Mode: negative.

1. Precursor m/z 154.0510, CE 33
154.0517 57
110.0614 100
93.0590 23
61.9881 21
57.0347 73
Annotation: Composition C7H8NO3-; not identified further. It comes off at 5.2 min.
Peak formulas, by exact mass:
- 57.0347 = C3H5O- loss of C4H3NO2
- 93.0590 = C6H7N-•
- 110.0614 = C6H8NO- loss of CO2
- 154.0517 = C7H8NO3- (precursor)

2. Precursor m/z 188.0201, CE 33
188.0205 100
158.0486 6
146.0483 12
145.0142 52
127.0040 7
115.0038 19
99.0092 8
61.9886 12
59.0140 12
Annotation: Ion formula probably C6H6NO6-. It comes off at 5.3 min.
Peak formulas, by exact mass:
- 59.0140 = C2H3O2-
- 99.0092 = C4H3O3- loss of C2H3NO3
- 115.0038 = C4H3O4- loss of C2H3NO2
- 127.0040 = C5H3O4- loss of CH3NO2
- 145.0142 = C5H5O5- loss of HNCO
- 188.0205 = C6H6NO6- (precursor)

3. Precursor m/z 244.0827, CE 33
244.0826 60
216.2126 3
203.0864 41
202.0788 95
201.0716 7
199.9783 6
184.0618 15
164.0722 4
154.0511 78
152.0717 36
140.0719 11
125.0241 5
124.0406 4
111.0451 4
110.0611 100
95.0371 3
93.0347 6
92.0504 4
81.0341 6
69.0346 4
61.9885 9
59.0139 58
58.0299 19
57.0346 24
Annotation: Composition C10H14NO6-; not identified further. It comes off at 5.3 min.
Peak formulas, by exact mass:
- 57.0346 = C3H5O-
- 58.0299 = C2H4NO-
- 59.0139 = C2H3O2-
- 81.0341 = C5H5O-
- 92.0504 = C6H6N-
- 93.0347 = C6H5O-
- 110.0611 = C6H8NO-
- 111.0451 = C6H7O2-
- 125.0241 = C6H5O3-
- 140.0719 = C7H10NO2-
- 152.0717 = C8H10NO2- loss of C2H4O4
- 154.0511 = C7H8NO3- loss of C3H6O3
- 164.0722 = C9H10NO2- loss of CH4O4
- 184.0618 = C8H10NO4- loss of C2H4O2
- 244.0826 = C10H14NO6- (precursor)

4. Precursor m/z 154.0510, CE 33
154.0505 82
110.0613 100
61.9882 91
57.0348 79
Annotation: Composition C7H8NO3-; not identified further. It comes off at 5.3 min.
Peak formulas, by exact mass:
- 57.0348 = C3H5O- loss of C4H3NO2
- 110.0613 = C6H8NO- loss of CO2
- 154.0505 = C7H8NO3- (precursor)

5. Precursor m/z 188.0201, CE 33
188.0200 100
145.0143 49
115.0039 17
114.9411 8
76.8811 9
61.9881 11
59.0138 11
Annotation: Ion formula probably C6H6NO6-. It comes off at 5.4 min.
Peak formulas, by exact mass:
- 59.0138 = C2H3O2-
- 115.0039 = C4H3O4- loss of C2H3NO2
- 145.0143 = C5H5O5- loss of HNCO
- 188.0200 = C6H6NO6- (precursor)

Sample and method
Instrument: Thermo Orbitrap Exploris 120
Run details: run type: pooled QC; chromatography: HILIC; ACQUITY UPLC BEH Amide (150 x 2.1 mm, 1.7 μm); material: Colon
Dataset: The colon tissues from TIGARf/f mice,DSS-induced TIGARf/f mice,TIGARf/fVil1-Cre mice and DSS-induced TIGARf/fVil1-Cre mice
